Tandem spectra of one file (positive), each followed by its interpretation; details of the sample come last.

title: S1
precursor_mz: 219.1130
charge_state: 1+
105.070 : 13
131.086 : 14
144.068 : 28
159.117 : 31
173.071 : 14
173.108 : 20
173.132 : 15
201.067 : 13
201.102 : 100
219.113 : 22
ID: Ion formula C12H15N2O2+; adduct and structure open. (p = 0.99). Elutes at 8.9 min.
Fragment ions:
105.070: C8H9+
131.086: C10H11+ loss of C2H4N2O2
144.068: C9H8N2+•
173.071: C10H9N2O+ loss of C2H6O
173.108: C11H13N2+ loss of CH2O2
201.102: C12H13N2O+ loss of H2O
219.113: precursor

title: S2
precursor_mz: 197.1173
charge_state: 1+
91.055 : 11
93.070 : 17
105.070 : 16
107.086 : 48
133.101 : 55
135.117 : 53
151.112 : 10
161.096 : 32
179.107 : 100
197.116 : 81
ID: [M+H]+ of Loliolide (C11H16O3); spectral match. C1(C)(C)CC(O)CC2(C)OC(=O)C=C12. Class: Organoheterocyclic compounds > Benzofurans. Elutes at 9.1 min.
Fragment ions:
91.055: C7H7+
93.070: C7H9+
105.070: C8H9+ loss of C3H8O3
107.086: C8H11+ loss of C3H6O3
133.101: C10H13+ loss of CH2O2 + H2O
135.117: C10H15+ loss of CH2O3
151.112: C10H15O+ loss of CH2O2
161.096: C11H13O+ loss of 2 H2O
179.107: C11H15O2+ loss of H2O
197.116: precursor

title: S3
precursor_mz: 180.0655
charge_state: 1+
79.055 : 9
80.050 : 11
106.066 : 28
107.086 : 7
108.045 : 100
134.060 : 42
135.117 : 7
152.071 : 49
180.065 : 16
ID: Ion formula C9H10NO3+; adduct and structure open. (p = 1.00). Elutes at 9.3 min.
Candidates, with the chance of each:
alapyridaine, CC(C(=O)[O-])[n+]1cc(O)ccc1CO as [M+H-H2O]+ (4%)
2-[2-formyl-5-(hydroxymethyl)pyrrol-1-yl]propanoic acid, CC(C(=O)O)n1c(C=O)ccc1CO as [M+H-H2O]+ (in silico) (4%)
CC1C(=O)OCc2ccc(C=O)n21 as [M+H]+ (3%)
none of these (89%)
Fragment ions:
79.055: C6H7+
80.050: C5H6N+
106.066: C7H8N+ loss of C2H2O3
108.045: C6H6NO+ loss of C3H4O2
134.060: C8H8NO+ loss of CH2O2
152.071: C8H10NO2+ loss of CO
180.065: precursor

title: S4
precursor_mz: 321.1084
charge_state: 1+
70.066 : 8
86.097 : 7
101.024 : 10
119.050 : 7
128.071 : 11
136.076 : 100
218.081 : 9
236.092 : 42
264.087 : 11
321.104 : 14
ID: Precursor ion composition C15H17N2O6+; no structure assigned. Elutes at 8.8 min.
Fragment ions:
70.066: C4H8N+
86.097: C5H12N+
101.024: C4H5O3+
119.050: C8H7O+
128.071: C6H10NO2+
136.076: C8H10NO+
218.081: C12H12NO3+
236.092: C12H14NO4+ loss of C3H3NO2
264.087: C13H14NO5+ loss of C2H3NO

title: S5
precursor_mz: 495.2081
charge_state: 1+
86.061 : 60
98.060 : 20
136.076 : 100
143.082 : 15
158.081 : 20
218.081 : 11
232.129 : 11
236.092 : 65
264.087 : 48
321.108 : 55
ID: C22H31N4O9+; most likely C22H30N4O9 as [M+H]+. No structure assigned. (p = 0.93). Elutes at 8.8 min.
Fragment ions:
86.061: C4H8NO+
98.060: C5H8NO+
136.076: C8H10NO+
143.082: C6H11N2O2+
158.081: C7H12NO3+
218.081: C12H12NO3+
232.129: C9H18N3O4+
236.092: C12H14NO4+
264.087: C13H14NO5+
321.108: C15H17N2O6+

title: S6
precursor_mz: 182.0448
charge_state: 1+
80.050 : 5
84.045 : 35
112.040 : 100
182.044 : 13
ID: Ion formula C8H8NO4+; adduct and structure open. (p = 1.00). Elutes at 9.0 min.
Fragment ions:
80.050: C5H6N+
84.045: C4H6NO+ loss of C4H2O3
112.040: C5H6NO2+ loss of C3H2O2
182.044: precursor

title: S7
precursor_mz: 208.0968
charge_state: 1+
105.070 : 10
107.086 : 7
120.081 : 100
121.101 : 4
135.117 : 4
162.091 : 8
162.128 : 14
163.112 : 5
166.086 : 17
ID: [M+H]+ of C11H13NO3. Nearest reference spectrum N-acetylphenylalanine, C(C)(=O)NC(Cc1ccccc1)C(=O)O; the fit is partial, so an isomer is as likely. Compound class: Organic acids and derivatives / Carboxylic acids and derivatives. Elutes at 9.3 min.
Fragment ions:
120.081: C8H10N+ loss of C3H4O3
162.091: C10H12NO+ loss of CH2O2
166.086: C9H12NO2+ loss of C2H2O

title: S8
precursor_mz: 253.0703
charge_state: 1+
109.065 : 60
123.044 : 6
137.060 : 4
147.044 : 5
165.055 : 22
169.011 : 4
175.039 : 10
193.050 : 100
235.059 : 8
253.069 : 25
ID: C12H13O6+; most likely C12H12O6 as [M+H]+. No structure assigned. (p = 0.86). Elutes at 9.1 min.
Fragment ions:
109.065: C7H9O+
123.044: C7H7O2+
137.060: C8H9O2+
147.044: C9H7O2+
165.055: C9H9O3+ loss of C3H4O3
175.039: C10H7O3+ loss of C2H6O3
193.050: C10H9O4+ loss of C2H4O2
253.069: precursor

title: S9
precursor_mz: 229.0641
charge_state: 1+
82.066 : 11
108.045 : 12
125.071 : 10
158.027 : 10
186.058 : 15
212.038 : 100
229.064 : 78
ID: Ion formula C9H13N2O3S+; adduct and structure open. (p = 0.99). Elutes at 9.2 min.
Fragment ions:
82.066: C5H8N+
108.045: C6H6NO+
125.071: C6H9N2O+
158.027: C6H8NO2S+ loss of C3H5NO
186.058: C8H12NO2S+ loss of HNCO
212.038: C9H10NO3S+ loss of NH3
229.064: precursor

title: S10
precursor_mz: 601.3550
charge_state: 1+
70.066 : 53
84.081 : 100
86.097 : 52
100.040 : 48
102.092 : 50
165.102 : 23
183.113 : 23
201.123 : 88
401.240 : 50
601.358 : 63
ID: Level 2: deferrioxamine E | C27H48N6O9 | [M+H]+ | O=C1CCC(=O)N(O)CCCCCNC(=O)CCC(=O)N(O)CCCCCNC(=O)CCC(=O)N(O)CCCCCN1. Class: Macrolactams. Elutes at 8.5 min.
Fragment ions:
70.066: C4H8N+
84.081: C5H10N+
86.097: C5H12N+
100.040: C4H6NO2+
102.092: C5H12NO+
165.102: C9H13N2O+
183.113: C9H15N2O2+
201.123: C9H17N2O3+
401.240: C18H33N4O6+
601.358: precursor

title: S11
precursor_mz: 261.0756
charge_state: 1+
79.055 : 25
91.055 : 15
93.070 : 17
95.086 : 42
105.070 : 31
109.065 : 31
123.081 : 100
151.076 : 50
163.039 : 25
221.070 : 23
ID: Level 4: C14H12O5 | [M+H]+. Elutes at 9.1 min.
Fragment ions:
79.055: C6H7+
91.055: C7H7+
93.070: C7H9+
105.070: C8H9+
109.065: C7H9O+
163.039: C9H7O3+ loss of C5H6O2

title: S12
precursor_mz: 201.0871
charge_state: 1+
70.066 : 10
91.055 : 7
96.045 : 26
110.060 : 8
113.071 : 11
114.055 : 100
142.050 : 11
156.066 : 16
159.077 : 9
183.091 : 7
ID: Ion formula C8H13N2O4+; adduct and structure open. Class: Carboxylic acids and derivatives. (p = 0.99). Elutes at 8.5 min.
Fragment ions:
70.066: C4H8N+
91.055: C7H7+
96.045: C5H6NO+
110.060: C6H8NO+ loss of C2H5NO3
113.071: C5H9N2O+ loss of C3H4O3
114.055: C5H8NO2+ loss of C3H5NO2
142.050: C6H8NO3+ loss of C2H5NO
156.066: C7H10NO3+ loss of CH3NO
159.077: C6H11N2O3+ loss of C2H2O

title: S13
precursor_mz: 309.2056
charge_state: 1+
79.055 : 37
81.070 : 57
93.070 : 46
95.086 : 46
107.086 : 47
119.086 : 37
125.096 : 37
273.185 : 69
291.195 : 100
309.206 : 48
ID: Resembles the [M+H-2H2O]+ spectrum of FA 18:2;O3 (m/z 293.2111); the precursor differs by +O. (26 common, 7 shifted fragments) Ion formula C18H29O4+. Reads as an extra oxygen (hydroxylated or oxidized form). The link is tentative. Elutes at 9.3 min.
Fragment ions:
79.055: C6H7+
81.070: C6H9+
93.070: C7H9+
95.086: C7H11+
107.086: C8H11+
119.086: C9H11+
125.096: C8H13O+
273.185: C18H25O2+ loss of 2 H2O
291.195: C18H27O3+ loss of H2O
309.206: precursor

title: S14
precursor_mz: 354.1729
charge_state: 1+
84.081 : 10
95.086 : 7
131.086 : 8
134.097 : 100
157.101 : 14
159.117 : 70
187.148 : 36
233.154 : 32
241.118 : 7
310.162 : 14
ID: C18H28NO4S+; most likely C18H27NO4S as [M+H]+. No structure assigned. (p = 0.96). Elutes at 8.8 min.
Fragment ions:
84.081: C5H10N+
95.086: C7H11+
131.086: C10H11+
134.097: C9H12N+
157.101: C12H13+
159.117: C12H15+
187.148: C14H19+
233.154: C15H21O2+

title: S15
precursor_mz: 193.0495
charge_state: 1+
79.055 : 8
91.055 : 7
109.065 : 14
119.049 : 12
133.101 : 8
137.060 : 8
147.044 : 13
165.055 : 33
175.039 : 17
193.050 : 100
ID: Ion formula C10H9O4+; adduct and structure open. (p = 1.00). Elutes at 9.1 min.
Fragment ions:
79.055: C6H7+
91.055: C7H7+
109.065: C7H9O+ loss of C3O3
119.049: C8H7O+ loss of C2H2O3
137.060: C8H9O2+ loss of C2O2
147.044: C9H7O2+ loss of CH2O2
165.055: C9H9O3+ loss of CO
175.039: C10H7O3+ loss of H2O
193.050: precursor

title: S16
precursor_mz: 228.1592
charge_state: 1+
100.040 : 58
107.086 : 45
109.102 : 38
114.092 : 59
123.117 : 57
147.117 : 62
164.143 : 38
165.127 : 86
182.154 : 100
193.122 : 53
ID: Ion formula C12H22NO3+; adduct and structure open. (p = 1.00). Elutes at 9.4 min.
Fragment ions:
100.040: C4H6NO2+
107.086: C8H11+
109.102: C8H13+
114.092: C6H12NO+
123.117: C9H15+
147.117: C11H15+ loss of CH7NO3
164.143: C11H18N+ loss of CH2O2 + H2O
165.127: C11H17O+ loss of CH5NO2
182.154: C11H20NO+ loss of CH2O2
193.122: C12H17O2+ loss of H2O + NH3

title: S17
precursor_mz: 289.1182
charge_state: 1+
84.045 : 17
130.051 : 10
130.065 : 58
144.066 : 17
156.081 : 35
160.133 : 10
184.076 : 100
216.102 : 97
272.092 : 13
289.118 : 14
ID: Formula C15H16N2O4 ([M+H]+), rings plus double bonds: 9. No structure assigned. Elutes at 8.5 min.
Fragment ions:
84.045: C4H6NO+
130.051: C5H8NO3+
130.065: C9H8N+
144.066: C6H10NO3+
156.081: C11H10N+
184.076: C12H10NO+
216.102: C13H14NO2+ loss of C2H3NO2
272.092: C15H14NO4+ loss of NH3
289.118: precursor

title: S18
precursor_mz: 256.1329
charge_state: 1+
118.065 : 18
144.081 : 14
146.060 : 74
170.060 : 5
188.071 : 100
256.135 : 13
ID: Ion formula C16H18NO2+; adduct and structure open. (p = 0.99). Elutes at 8.9 min.
Fragment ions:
118.065: C8H8N+
144.081: C10H10N+
146.060: C9H8NO+
170.060: C11H8NO+ loss of C5H10O
188.071: C11H10NO2+ loss of C5H8
256.135: precursor

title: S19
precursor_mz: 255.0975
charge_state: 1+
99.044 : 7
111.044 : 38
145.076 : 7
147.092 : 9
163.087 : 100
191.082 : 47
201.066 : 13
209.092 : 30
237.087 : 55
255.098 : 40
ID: Ion formula C11H15N2O5+; adduct and structure open. (p = 1.00). Elutes at 8.6 min.
Fragment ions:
99.044: C5H7O2+
111.044: C6H7O2+
145.076: C9H9N2+
147.092: C9H11N2+
163.087: C9H11N2O+ loss of C2H4O4
191.082: C10H11N2O2+ loss of CH2O2 + H2O
201.066: C11H9N2O2+ loss of 3 H2O
209.092: C10H13N2O3+ loss of CH2O2
237.087: C11H13N2O4+ loss of H2O
255.098: precursor

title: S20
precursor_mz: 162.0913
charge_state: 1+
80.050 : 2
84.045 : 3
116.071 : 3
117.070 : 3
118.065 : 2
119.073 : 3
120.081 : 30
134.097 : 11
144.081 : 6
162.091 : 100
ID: Ion formula C10H12NO+; adduct and structure open. (p = 1.00). Elutes at 8.9 min.
Fragment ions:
80.050: C5H6N+ loss of C5H6O
84.045: C4H6NO+ loss of C6H6
117.070: C9H9+ loss of CH3NO
118.065: C8H8N+ loss of C2H4O
120.081: C8H10N+ loss of C2H2O
134.097: C9H12N+ loss of CO
144.081: C10H10N+ loss of H2O
162.091: precursor

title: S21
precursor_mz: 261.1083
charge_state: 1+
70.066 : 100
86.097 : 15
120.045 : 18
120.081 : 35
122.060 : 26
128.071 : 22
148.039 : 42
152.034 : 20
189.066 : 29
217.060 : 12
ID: Ion formula C10H17N2O6+; adduct and structure open. Another ion of the same compound would help confirm this. (p = 0.95). Elutes at 8.6 min.
Fragment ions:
70.066: C4H8N+
86.097: C5H12N+
120.045: C7H6NO+
120.081: C8H10N+
122.060: C7H8NO+
128.071: C6H10NO2+
148.039: C8H6NO2+
152.034: C7H6NO3+
189.066: C10H9N2O2+ loss of H8O4

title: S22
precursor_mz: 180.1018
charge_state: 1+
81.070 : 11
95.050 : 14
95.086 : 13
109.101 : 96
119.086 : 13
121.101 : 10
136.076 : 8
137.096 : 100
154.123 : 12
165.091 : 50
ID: Ion formula C10H14NO2+; adduct and structure open. (p = 0.98). Elutes at 8.7 min.
Fragment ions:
81.070: C6H9+ loss of C4H5NO2
95.050: C6H7O+ loss of C4H7NO
95.086: C7H11+ loss of C3H3NO2
109.101: C8H13+ loss of C2HNO2
119.086: C9H11+ loss of CH3NO2
121.101: C9H13+ loss of CHNO2
136.076: C8H10NO+ loss of C2H4O
137.096: C9H13O+ loss of HNCO

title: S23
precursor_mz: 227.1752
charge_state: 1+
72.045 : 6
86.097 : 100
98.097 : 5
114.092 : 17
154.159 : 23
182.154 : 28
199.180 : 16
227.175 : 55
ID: Ion formula C12H23N2O2+; adduct and structure open. Class: Carboxylic acids and derivatives. (p = 1.00). Elutes at 9.4 min.
Fragment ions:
72.045: C3H6NO+
86.097: C5H12N+
98.097: C6H12N+
114.092: C6H12NO+
154.159: C10H20N+ loss of C2H3NO2
182.154: C11H20NO+ loss of CH3NO
199.180: C11H23N2O+ loss of CO
227.175: precursor

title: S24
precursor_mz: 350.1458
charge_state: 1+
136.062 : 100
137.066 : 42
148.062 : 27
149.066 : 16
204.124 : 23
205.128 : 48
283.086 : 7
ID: C15H20N5O5+; most likely C15H19N5O5 as [M+H]+. No structure assigned. (p = 0.94). Elutes at 9.2 min.
Candidates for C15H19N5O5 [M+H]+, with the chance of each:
CC(C)=CCNc1ncnc2c1ncn2C1OC(C(=O)O)C(O)C1O (in silico) (16%)
none of these (84%)
Fragment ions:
136.062: C5H6N5+
148.062: C6H6N5+

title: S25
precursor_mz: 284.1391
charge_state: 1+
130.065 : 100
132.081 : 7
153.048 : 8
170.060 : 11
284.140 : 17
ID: [M+H]+, C16H17N3O2, c1ccc2[nH]cc(CC3NC(=O)C4CCCN4C3=O)c2c1, cyclo(L-Trp-L-Pro) [level 2]. Elutes at 9.1 min.
Fragment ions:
130.065: C9H8N+ indolylmethyl (quinolinium)
132.081: C9H10N+ from *Cc1c[nH]c2ccccc12
170.060: C11H8NO+
284.140: precursor

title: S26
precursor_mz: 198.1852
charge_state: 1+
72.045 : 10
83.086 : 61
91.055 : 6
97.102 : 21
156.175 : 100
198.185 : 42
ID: C12H24NO+; most likely C12H23NO as [M+H]+. No structure assigned. (p = 0.86). Elutes at 9.4 min.
Fragment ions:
72.045: C3H6NO+
83.086: C6H11+
91.055: C7H7+
97.102: C7H13+
156.175: C10H22N+ loss of C2H2O
198.185: precursor

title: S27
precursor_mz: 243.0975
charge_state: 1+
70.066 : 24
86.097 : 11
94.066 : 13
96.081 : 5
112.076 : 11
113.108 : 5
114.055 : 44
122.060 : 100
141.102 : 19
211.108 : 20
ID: Ion formula C10H15N2O5+; adduct and structure open. (p = 0.99). Elutes at 8.5 min.
Fragment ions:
70.066: C4H8N+
86.097: C5H12N+
94.066: C6H8N+
96.081: C6H10N+
112.076: C6H10NO+
113.108: C6H13N2+
114.055: C5H8NO2+
122.060: C7H8NO+
141.102: C7H13N2O+

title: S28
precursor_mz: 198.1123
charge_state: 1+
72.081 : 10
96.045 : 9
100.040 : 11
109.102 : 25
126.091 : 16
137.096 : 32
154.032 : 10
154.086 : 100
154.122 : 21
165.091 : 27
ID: Ion formula C10H16NO3+; adduct and structure open. (p = 0.98). Elutes at 8.8 min.
Fragment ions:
72.081: C4H10N+
96.045: C5H6NO+
100.040: C4H6NO2+ loss of C6H10O
109.102: C8H13+ loss of C2H3NO3
126.091: C7H12NO+ loss of C3H4O2
137.096: C9H13O+ loss of CH3NO2
154.086: C8H12NO2+ loss of C2H4O
154.122: C9H16NO+ loss of CO2

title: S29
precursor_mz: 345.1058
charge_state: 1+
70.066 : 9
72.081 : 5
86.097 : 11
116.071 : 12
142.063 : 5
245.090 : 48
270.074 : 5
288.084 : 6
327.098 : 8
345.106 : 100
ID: C15H18N2NaO6+; most likely C15H18N2O6 as [M+Na]+. No structure assigned. Class: Carboxylic acids and derivatives. (p = 0.97). Elutes at 9.2 min.
Candidates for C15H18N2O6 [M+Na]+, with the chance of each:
O=C(O)CCC(=O)NC(Cc1ccccc1)C(=O)NCC(=O)O (in silico) (19%)
none of these (81%)
Fragment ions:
70.066: C4H8N+
72.081: C4H10N+
86.097: C5H12N+
116.071: C5H10NO2+
142.063: C8H9NNa+
245.090: C11H14N2NaO3+
270.074: C13H13NNaO4+ loss of C2H5NO2
288.084: C13H15NNaO5+ loss of C2H3NO
345.106: precursor

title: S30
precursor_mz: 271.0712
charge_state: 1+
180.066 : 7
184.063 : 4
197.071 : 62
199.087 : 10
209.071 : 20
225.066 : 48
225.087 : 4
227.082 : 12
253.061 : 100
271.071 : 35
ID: C14H11N2O4+; most likely C14H10N2O4 as [M+H]+. No structure assigned. (p = 0.86). Elutes at 9.2 min.
Fragment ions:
197.071: C12H9N2O+ loss of C2H2O3
199.087: C12H11N2O+ loss of C2O3
209.071: C13H9N2O+ loss of CH2O3
225.066: C13H9N2O2+ loss of CH2O2
227.082: C13H11N2O2+ loss of CO2
253.061: C14H9N2O3+ loss of H2O
271.071: precursor

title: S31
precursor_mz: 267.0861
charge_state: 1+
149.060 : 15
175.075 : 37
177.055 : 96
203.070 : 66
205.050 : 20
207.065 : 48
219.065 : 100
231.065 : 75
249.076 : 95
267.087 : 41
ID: Ion formula C13H15O6+; adduct and structure open. (p = 1.00). Elutes at 9.3 min.
Fragment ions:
149.060: C9H9O2+
175.075: C11H11O2+ loss of C2H4O4
177.055: C10H9O3+ loss of C3H6O3
203.070: C12H11O3+ loss of CH2O2 + H2O
205.050: C11H9O4+ loss of C2H6O2
207.065: C11H11O4+ loss of C2H4O2
219.065: C12H11O4+ loss of CH4O2
231.065: C13H11O4+ loss of 2 H2O
249.076: C13H13O5+ loss of H2O
267.087: precursor

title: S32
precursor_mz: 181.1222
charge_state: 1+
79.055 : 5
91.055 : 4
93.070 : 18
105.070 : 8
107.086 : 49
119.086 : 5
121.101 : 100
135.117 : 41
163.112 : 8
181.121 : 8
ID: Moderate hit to Dihydroactinidiolide, CC1(C)CCCC2(C)OC(=O)C=C12; C11H16O2 as [M+H]+. The formula is firmer than the structure. Belongs to Organoheterocyclic compounds / Benzofurans. Elutes at 9.3 min.
Fragment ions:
79.055: C6H7+
91.055: C7H7+ loss of C4H10O2
93.070: C7H9+ loss of C4H8O2
105.070: C8H9+ loss of C3H8O2
107.086: C8H11+ loss of C3H6O2
119.086: C9H11+ loss of C2H6O2
121.101: C9H13+ loss of C2H4O2
135.117: C10H15+ loss of CH2O2
163.112: C11H15O+ loss of H2O
181.121: precursor

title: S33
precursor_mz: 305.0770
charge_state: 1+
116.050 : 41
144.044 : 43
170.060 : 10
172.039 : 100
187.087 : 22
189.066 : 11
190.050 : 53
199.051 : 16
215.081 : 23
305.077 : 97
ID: C14H13N2O6+; most likely C14H12N2O6 as [M+H]+. No structure assigned. Class: Carboxylic acids and derivatives. (p = 0.98). Elutes at 8.4 min.
Candidates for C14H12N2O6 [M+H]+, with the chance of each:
2-(2-oxo-1,2-dihydroquinoline-4-carboxamido)succinic acid, O=C(O)CC(NC(=O)c1cc(O)nc2ccccc12)C(=O)O (17%)
none of these (83%)
Fragment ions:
116.050: C8H6N+
144.044: C9H6NO+
170.060: C11H8NO+
172.039: C10H6NO2+
187.087: C11H11N2O+
189.066: C10H9N2O2+
190.050: C10H8NO3+
199.051: C11H7N2O2+
215.081: C12H11N2O2+ loss of C2H2O4
305.077: precursor

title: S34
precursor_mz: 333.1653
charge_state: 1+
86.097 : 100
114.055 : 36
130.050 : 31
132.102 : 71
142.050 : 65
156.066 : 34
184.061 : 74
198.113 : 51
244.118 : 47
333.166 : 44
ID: C14H25N2O7+; most likely C14H24N2O7 as [M+H]+. No structure assigned. Class: Carboxylic acids and derivatives. (p = 0.98). Elutes at 8.6 min.
Fragment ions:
86.097: C5H12N+
114.055: C5H8NO2+
130.050: C5H8NO3+
132.102: C6H14NO2+
142.050: C6H8NO3+
156.066: C7H10NO3+
184.061: C8H10NO4+
198.113: C10H16NO3+
244.118: C11H18NO5+ loss of C3H7NO2
333.166: precursor

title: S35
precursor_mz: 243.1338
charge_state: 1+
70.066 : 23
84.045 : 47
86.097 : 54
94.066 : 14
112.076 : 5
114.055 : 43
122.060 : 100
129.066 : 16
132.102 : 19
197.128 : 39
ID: Ion formula C11H19N2O4+; adduct and structure open. (p = 0.99). Elutes at 8.5 min.
Fragment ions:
70.066: C4H8N+
84.045: C4H6NO+
86.097: C5H12N+
94.066: C6H8N+
112.076: C6H10NO+
114.055: C5H8NO2+
122.060: C7H8NO+
129.066: C5H9N2O2+
132.102: C6H14NO2+
197.128: C10H17N2O2+ loss of CH2O2

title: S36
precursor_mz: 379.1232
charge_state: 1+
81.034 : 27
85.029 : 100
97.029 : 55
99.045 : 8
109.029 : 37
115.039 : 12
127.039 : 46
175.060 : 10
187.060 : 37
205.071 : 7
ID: Ion formula probably C15H23O11+. (p = 0.84). Elutes at 9.4 min.
Fragment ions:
81.034: C5H5O+
85.029: C4H5O2+
97.029: C5H5O2+
99.045: C5H7O2+
109.029: C6H5O2+
115.039: C5H7O3+
127.039: C6H7O3+
175.060: C7H11O5+
187.060: C8H11O5+
205.071: C8H13O6+

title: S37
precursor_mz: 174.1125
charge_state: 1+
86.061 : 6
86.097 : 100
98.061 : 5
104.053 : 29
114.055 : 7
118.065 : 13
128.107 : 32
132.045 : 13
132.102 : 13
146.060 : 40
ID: C8H16NO3+; most likely C8H15NO3 as [M+H]+. No structure assigned. Class: Carboxylic acids and derivatives. (p = 0.94). Elutes at 8.7 min.
Candidates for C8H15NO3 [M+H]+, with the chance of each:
N-acetyl-l-leucine, CC(=O)NC(CC(C)C)C(=O)O (36%)
N-acetyl-d-norleucine, CCCCC(NC(C)=O)C(=O)O (7%)
N-Acetyl-allo-isoleucine, CCC(C)C(NC(C)=O)C(=O)O (4%)
none of these (53%)
Fragment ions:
86.061: C4H8NO+ loss of C4H8O2
86.097: C5H12N+ loss of C3H4O3
98.061: C5H8NO+ loss of C3H8O2
114.055: C5H8NO2+ loss of C3H8O
128.107: C7H14NO+ loss of CH2O2
132.102: C6H14NO2+ loss of C2H2O

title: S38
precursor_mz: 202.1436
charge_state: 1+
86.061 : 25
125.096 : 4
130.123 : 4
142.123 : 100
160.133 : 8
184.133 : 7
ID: C10H20NO3+; most likely C10H19NO3 as [M+H]+. No structure assigned. (p = 0.86). Elutes at 9.0 min.
Fragment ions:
86.061: C4H8NO+
125.096: C8H13O+ loss of C2H7NO2
130.123: C7H16NO+ loss of C3H4O2
142.123: C8H16NO+ loss of C2H4O2
160.133: C8H18NO2+ loss of C2H2O
184.133: C10H18NO2+ loss of H2O

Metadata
Sample origin: Streptomyces clavuligerus
Strain: ATCC 27064
Data set: Streptomyces clavuligerus Lab
Tags: Specialized metabolites
Repository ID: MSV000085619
